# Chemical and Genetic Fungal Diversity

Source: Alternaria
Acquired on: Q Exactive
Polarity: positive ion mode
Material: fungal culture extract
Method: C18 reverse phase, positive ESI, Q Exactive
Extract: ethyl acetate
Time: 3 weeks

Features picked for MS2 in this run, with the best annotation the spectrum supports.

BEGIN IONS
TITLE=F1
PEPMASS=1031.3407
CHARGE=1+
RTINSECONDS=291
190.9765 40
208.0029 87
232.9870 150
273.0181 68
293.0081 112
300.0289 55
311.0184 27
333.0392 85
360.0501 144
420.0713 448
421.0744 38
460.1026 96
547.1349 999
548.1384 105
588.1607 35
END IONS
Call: No confident match or formula.

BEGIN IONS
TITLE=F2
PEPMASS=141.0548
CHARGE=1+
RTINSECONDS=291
55.0182 78 C3H3O+ (loss of C4H6O2)
67.0544 48 C5H7+ (loss of C2H2O3)
71.0494 15 C4H7O+ (loss of C3H2O2)
81.0699 28
83.0492 14 C5H7O+ (loss of C2H2O2)
84.0808 10
85.0284 11 C4H5O2+ (loss of C3H4O)
95.0492 145 C6H7O+ (loss of CH2O2)
95.0855 49
96.0445 11
96.0808 12
97.0285 22 C5H5O2+ (loss of C2H4O)
97.0649 45 C6H9O+ (loss of CO2)
98.0966 10
100.0394 42
113.0598 14 C6H9O2+ (loss of CO)
115.0391 41 C5H7O3+ (loss of C2H2)
123.0440 78 C7H7O2+ (loss of H2O)
123.0806 20
124.0393 17
125.0234 15 C6H5O3+ (loss of CH4)
141.0547 999 precursor
END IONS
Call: Composition C7H9O3+; not identified further.

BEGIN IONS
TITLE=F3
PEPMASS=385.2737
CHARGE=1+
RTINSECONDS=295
81.0699 165 C6H9+
93.0699 134 C7H9+
95.0855 223 C7H11+
107.0855 223 C8H11+
109.1012 150 C8H13+
119.0855 139 C9H11+
121.1012 174 C9H13+
133.1012 115 C10H13+
135.1169 222 C10H15+
147.1169 177 C11H15+
149.1326 115 C11H17+
151.0754 113 C9H11O2+
159.1168 122 C12H15+
185.1326 145 C14H17+
201.1638 131 C15H21+
213.1276 131 C15H17O+
215.1794 168 C16H23+
231.1381 205 C15H19O2+
349.2524 234 C25H33O+ (loss of 2 H2O)
367.2629 621 C25H35O2+ (loss of H2O)
368.2665 116
385.2736 999 precursor
END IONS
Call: Composition C25H37O3+; not identified further.

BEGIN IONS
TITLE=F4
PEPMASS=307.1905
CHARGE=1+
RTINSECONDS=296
67.0544 98 C5H7+
71.0856 392 C5H11+
81.0336 89 C5H5O+
81.0699 217 C6H9+
93.0700 73 C7H9+
95.0492 117 C6H7O+
95.0856 79 C7H11+
99.0805 465 C6H11O+
109.0649 711 C7H9O+
119.0856 64 C9H11+
137.0598 999 C8H9O2+
137.0959 64 C9H13O+
151.1118 173 C10H15O+
165.1275 85 C11H17O+
173.0961 119 C12H13O+
175.0755 68 C11H11O2+
179.1068 310 C11H15O2+
191.1068 215 C12H15O2+
193.1224 103 C12H17O2+
271.1695 123 C18H23O2+ (loss of 2 H2O)
289.1802 315 C18H25O3+ (loss of H2O)
307.1904 290 precursor
END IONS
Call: Composition C18H27O4+; not identified further.

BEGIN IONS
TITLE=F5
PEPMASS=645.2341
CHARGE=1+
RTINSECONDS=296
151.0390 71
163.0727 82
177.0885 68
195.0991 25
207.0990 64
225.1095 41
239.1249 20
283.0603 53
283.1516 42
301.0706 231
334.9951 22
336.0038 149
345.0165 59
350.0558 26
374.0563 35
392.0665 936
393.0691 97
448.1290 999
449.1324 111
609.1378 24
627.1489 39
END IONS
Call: Not annotated.

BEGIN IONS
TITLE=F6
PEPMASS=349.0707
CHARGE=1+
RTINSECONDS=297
55.0182 46 C3H3O+
109.1011 6
221.0592 8 C15H9O2+
249.0547 37 C16H9O3+
266.0574 13
267.0645 7 C16H11O4+ (loss of C4H2O2)
275.0702 17 C18H11O3+ (loss of C2H2O3)
279.0652 80 C17H11O4+ (loss of C3H2O2)
280.0690 8
287.0688 14
293.0446 76 C17H9O5+ (loss of C3H4O)
293.0790 7
294.0484 6
303.0649 137 C19H11O4+ (loss of CH2O2)
304.0685 19
313.2165 6
321.0755 40 C19H13O5+ (loss of CO)
331.0599 48 C20H11O5+ (loss of H2O)
331.2263 8
332.0639 7
349.0703 999 precursor
END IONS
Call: Composition C20H13O6+; not identified further.

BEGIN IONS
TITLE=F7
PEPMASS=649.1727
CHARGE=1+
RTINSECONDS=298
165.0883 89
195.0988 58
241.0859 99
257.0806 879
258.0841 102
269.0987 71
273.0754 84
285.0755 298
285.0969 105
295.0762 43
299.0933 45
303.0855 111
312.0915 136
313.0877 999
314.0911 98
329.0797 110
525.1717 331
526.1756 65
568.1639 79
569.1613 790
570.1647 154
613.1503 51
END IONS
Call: Unassigned.

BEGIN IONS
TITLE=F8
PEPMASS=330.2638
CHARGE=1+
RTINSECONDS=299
69.0700 55 C5H9+
74.0237 78 C2H4NO2+
81.0699 63 C6H9+
83.0855 48 C6H11+
85.1012 132 C6H13+
95.0855 64 C7H11+
97.1012 47 C7H13+
109.1011 51 C8H13+
113.0961 190 C7H13O+
121.1011 101 C9H13+
241.2160 56 C15H29O2+ (loss of C3H7NO2)
266.2479 999 C17H32NO+ (loss of CH2O2 + H2O)
267.2520 91
268.2635 57 C17H34NO+ (loss of CH2O3)
272.0679 172
284.2583 818 C17H34NO2+ (loss of CH2O2)
285.2617 89
287.0914 178
299.0549 100
312.2531 240 C18H34NO3+ (loss of H2O)
313.1069 931
330.2636 951 precursor
END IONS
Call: Ion C18H36NO4+, likely [M+H]+ of C18H35NO4; structure open.
Candidates for C18H35NO4 [M+H]+, with the chance of each: 2-aminooctadecanedioic acid, NC(CCCCCCCCCCCCCCCC(=O)O)C(=O)O (18%) | something else (82%)

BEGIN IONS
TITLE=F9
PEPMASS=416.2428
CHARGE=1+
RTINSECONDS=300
84.0444 405 C4H6NO+
102.0550 282 C4H8NO2+
105.0699 193 C8H9+
135.0440 174 C8H7O2+
152.0342 555 C7H6NO3+
159.1168 254 C12H15+
166.0862 321 C9H12NO2+
170.0447 285 C7H8NO4+
173.1324 425 C13H17+
188.0553 999 C7H10NO5+
201.1638 295 C15H21+
210.1125 683 C11H16NO3+
213.1637 213 C16H21+
227.1794 259 C17H23+
229.1949 382 C17H25+
301.0704 216
326.2108 185 C21H28NO2+ (loss of C3H6O3)
336.1956 216 C22H26NO2+ (loss of C2H8O3)
354.2061 181 C22H28NO3+ (loss of C2H6O2)
370.2382 659 C23H32NO3+ (loss of CH2O2)
380.2217 405 C24H30NO3+ (loss of 2 H2O)
398.2321 511 C24H32NO4+ (loss of H2O)
END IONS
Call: Ion C24H34NO5+, likely [M+H]+ of C24H33NO5; structure open.

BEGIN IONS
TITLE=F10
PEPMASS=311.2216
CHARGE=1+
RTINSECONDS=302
67.0544 361 C5H7+
71.0856 588 C5H11+
79.0542 230 C6H7+
81.0699 614 C6H9+
83.0856 541 C6H11+
93.0699 439 C7H9+
95.0856 571 C7H11+
99.0805 791 C6H11O+
107.0856 350 C8H11+
109.1013 304 C8H13+
111.0804 319 C7H11O+
121.1013 365 C9H13+
133.1012 464 C10H13+
135.1169 291 C10H15+
141.0912 317 C8H13O2+
159.1168 360 C12H15+
175.0962 240 C8H15O4+
177.1274 353 C12H17O+
179.1067 312 C11H15O2+
257.1905 267 C18H25O+ (loss of 3 H2O)
275.2006 999 C18H27O2+ (loss of 2 H2O)
293.2126 841
END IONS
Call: Composition C18H31O4+; not identified further.

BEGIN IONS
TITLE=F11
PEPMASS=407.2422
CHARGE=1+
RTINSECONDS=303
95.0492 144 C6H7O+
95.0856 153 C7H11+
107.0856 179 C8H11+
109.1012 440 C8H13+
119.0856 199 C9H11+
121.1013 138 C9H13+
123.0441 450 C7H7O2+
133.1012 179 C10H13+
141.0547 224 C7H9O3+
145.1012 155 C11H13+
147.1169 239 C11H15+
187.1483 193 C14H19+
189.1638 321 C14H21+
203.1068 167 C13H15O2+
221.1169 269 C13H17O3+
293.1901 154 C21H25O+
311.2005 320 C21H27O2+ (loss of C2H8O4)
329.2110 999 C21H29O3+ (loss of C2H6O3)
330.2143 154
347.2214 244 C21H31O4+ (loss of C2H4O2)
389.2325 216 C23H33O5+ (loss of H2O)
407.2417 252 precursor
END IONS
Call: Ion C23H35O6+, likely [M+H]+ of C23H34O6; structure open.

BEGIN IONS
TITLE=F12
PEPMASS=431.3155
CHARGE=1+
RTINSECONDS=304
85.0648 67
107.0855 54 C8H11+
109.1012 63 C8H13+
113.0597 71
121.1012 93 C9H13+
133.1012 45 C10H13+
145.1012 45 C11H13+
147.1169 79 C11H15+
157.1012 140 C12H13+
159.1168 86 C12H15+
171.1167 42 C13H15+
175.1118 51 C12H15O+
197.1326 37 C15H17+
211.1483 26 C16H19+
253.1951 470 C19H25+
254.1985 63
271.2057 999 C19H27O+
272.2091 136
355.2628 97
413.3049 369
414.3084 76
431.3158 173 precursor
END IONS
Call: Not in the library, but it fragments like diosgenin (CC1CCC2(OC1)OC1CC3C4CC=C5CC(O)CCC5(C)C4CCC3(C)C1C2C) offset by +15.9949 = +O. That gives C27H42O4 ([M+H]+). The link is tentative.

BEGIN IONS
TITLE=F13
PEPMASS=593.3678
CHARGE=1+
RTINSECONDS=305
85.0284 232 C4H5O2+
85.0648 92 C5H9O+
97.0285 62 C5H5O2+
107.0856 78 C8H11+
109.1012 90 C8H13+
113.0597 87 C6H9O2+
121.1012 96 C9H13+
127.0390 92 C6H7O3+
133.1012 78 C10H13+
145.0495 80 C6H9O4+
147.1168 123 C11H15+
157.1012 279 C12H13+
159.1168 103 C12H15+
253.1951 999 C19H25+
254.1985 102
271.2057 426 C19H27O+
433.2581 302 C25H37O6+
517.3159 98 C30H45O7+ (loss of C3H8O2)
552.0908 110
575.3577 381 C33H51O8+ (loss of H2O)
576.3613 72
593.3687 121 precursor
END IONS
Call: Composition C33H53O9+; not identified further.

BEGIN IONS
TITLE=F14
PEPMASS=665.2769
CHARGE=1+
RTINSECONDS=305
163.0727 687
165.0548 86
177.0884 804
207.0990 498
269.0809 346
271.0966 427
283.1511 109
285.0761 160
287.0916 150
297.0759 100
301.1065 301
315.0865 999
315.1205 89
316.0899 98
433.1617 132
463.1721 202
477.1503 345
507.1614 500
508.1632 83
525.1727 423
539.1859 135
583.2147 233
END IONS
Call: No annotation.

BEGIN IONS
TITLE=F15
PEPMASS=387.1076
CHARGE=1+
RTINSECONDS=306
269.0808 37
281.0807 25
283.0601 150 C16H11O5+
285.0757 40 C16H13O5+
295.0962 65 C18H15O4+ (loss of C2H4O4)
297.0760 20
309.0756 319 C18H13O5+ (loss of C2H6O3)
310.0799 45
323.0912 88 C19H15O5+ (loss of CH2O2 + H2O)
351.0862 182 C20H15O6+ (loss of 2 H2O)
352.0894 25
363.0447 23
369.0966 999 C20H17O7+ (loss of H2O)
370.1001 143
387.1082 69 precursor
END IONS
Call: Ion C20H19O8+, likely [M+H]+ of C20H18O8; structure open.
Candidates for C20H18O8 [M+H]+, with the chance of each: O=c1cc(-c2ccccc2)oc2c(C3OCC(O)C(O)C3O)c(O)cc(O)c12 (19%) | something else (81%)

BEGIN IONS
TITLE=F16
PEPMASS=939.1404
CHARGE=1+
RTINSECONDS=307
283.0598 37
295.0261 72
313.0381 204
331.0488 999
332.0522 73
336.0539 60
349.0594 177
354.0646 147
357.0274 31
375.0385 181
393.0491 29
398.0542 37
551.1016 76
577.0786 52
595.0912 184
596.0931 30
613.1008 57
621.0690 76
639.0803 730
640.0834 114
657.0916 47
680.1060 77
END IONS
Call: No annotation.

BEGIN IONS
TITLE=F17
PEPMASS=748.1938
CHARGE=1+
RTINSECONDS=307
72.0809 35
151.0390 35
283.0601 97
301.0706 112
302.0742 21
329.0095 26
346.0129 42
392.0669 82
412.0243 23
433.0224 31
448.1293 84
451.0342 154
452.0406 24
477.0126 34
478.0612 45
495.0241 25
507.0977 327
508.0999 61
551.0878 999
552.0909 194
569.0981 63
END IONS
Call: No confident match or formula.

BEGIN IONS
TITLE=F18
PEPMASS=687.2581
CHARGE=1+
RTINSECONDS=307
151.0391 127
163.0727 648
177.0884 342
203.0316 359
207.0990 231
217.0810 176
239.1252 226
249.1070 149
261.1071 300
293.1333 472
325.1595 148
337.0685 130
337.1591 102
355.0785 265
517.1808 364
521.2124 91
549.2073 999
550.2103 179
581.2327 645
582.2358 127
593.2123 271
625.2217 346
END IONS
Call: Unassigned.

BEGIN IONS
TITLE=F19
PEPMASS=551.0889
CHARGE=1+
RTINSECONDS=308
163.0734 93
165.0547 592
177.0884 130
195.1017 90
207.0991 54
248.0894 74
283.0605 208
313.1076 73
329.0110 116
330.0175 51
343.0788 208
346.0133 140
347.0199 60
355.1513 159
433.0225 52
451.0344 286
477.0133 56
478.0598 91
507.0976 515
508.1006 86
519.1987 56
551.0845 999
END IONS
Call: Unknown.

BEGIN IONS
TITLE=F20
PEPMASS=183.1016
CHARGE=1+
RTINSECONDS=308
113.9638 62
123.0441 88 C7H7O2+ (loss of C3H8O)
125.0598 106 C7H9O2+ (loss of C3H6O)
131.9744 32
137.0963 21
139.0755 144 C8H11O2+ (loss of C2H4O)
141.0547 999 C7H9O3+ (loss of C3H6)
142.0583 47
157.0861 23
159.9691 23
165.0547 21
165.0911 127 C10H13O2+ (loss of H2O)
166.0851 36
167.0703 89
183.1017 519 precursor
END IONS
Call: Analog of 2-Methyl-5-(prop-1-en-2-yl)cyclohex-3-enone (C=C(C)C1C=CC(C)C(=O)C1); mass difference +31.9898, +O2. That gives C10H14O3 ([M+H]+). The formula is firmer than the structure.

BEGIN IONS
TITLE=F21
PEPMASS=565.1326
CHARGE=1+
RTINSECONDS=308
120.0810 33
136.0620 130
243.0654 191 C14H11O4+
244.0691 21
259.0609 30
271.0603 83 C15H11O5+
272.0678 70
273.0759 145 C15H13O5+
285.0754 30
303.0863 58 C16H15O6+
455.1122 69 C27H19O7+
457.1291 34
470.0995 63
483.1075 45 C28H19O8+ (loss of CH6O4)
485.1234 999 C28H21O8+ (loss of CH4O4)
486.1289 150
487.1039 28
501.1180 59 C28H21O9+ (loss of CH2O2 + H2O)
511.1030 28
529.1136 421 C29H21O10+ (loss of 2 H2O)
530.1168 67
END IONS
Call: Ion C29H25O12+, likely [M+H]+ of C29H24O12; structure open.
Candidates for C29H24O12 [M+H]+, with the chance of each: COc1cc(O)c(C(=O)O)c(-c2c(C)cc(O)c(O)c2-c2c(O)c(O)cc(C)c2-c2cc(O)cc(O)c2C(=O)O)c1 (in silico) (13%) | something else (87%)

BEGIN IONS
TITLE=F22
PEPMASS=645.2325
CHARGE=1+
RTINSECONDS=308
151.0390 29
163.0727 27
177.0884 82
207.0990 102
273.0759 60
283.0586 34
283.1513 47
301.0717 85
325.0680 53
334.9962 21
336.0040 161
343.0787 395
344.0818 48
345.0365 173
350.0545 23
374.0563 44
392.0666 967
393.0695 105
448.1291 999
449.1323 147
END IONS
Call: Not annotated.

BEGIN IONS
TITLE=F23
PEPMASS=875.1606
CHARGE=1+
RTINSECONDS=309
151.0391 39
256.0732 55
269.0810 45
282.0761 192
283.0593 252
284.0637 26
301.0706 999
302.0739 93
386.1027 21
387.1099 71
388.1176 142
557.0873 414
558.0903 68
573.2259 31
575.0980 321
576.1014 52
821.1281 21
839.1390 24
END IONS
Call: Not annotated.

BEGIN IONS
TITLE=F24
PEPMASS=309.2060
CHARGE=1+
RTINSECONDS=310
67.0544 208 C5H7+
71.0856 393 C5H11+
81.0699 281 C6H9+
83.0855 243 C6H11+
93.0699 282 C7H9+
95.0855 231 C7H11+
99.0805 448 C6H11O+
107.0856 195 C8H11+
109.0648 562 C7H9O+
133.1012 193 C10H13+
135.1169 516 C10H15+
137.0598 999 C8H9O2+
157.1011 276 C12H13+
175.1118 272 C12H15O+
179.1067 232 C11H15O2+
205.1223 265 C13H17O2+
212.9720 228
226.9511 175
230.9824 253
273.1849 381 C18H25O2+ (loss of 2 H2O)
291.1956 504 C18H27O3+ (loss of H2O)
309.2073 317 precursor
END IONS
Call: Composition C18H29O4+; not identified further.

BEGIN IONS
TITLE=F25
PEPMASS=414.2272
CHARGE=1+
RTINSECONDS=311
105.0700 619 C8H9+
121.0648 242 C8H9O+
148.0755 150 C9H10NO+
161.1325 711 C12H17+
162.0550 447 C9H8NO2+
164.0706 689 C9H10NO2+
188.0556 171 C7H10NO5+
190.0863 659 C11H12NO2+
208.0969 578 C11H14NO3+
253.1952 834 C19H25+
254.1987 224
267.1708 120
271.2058 166 C19H27O+
282.1852 812 C19H24NO+
295.1658 119
296.2006 267 C20H26NO+
324.1958 999 C21H26NO2+ (loss of C3H6O3)
325.1992 148
352.1908 302 C22H26NO3+ (loss of C2H6O2)
395.2945 154
396.2179 139 C24H30NO4+ (loss of H2O)
414.2285 483 precursor
END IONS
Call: Ion C24H32NO5+, likely [M+H]+ of C24H31NO5; structure open.
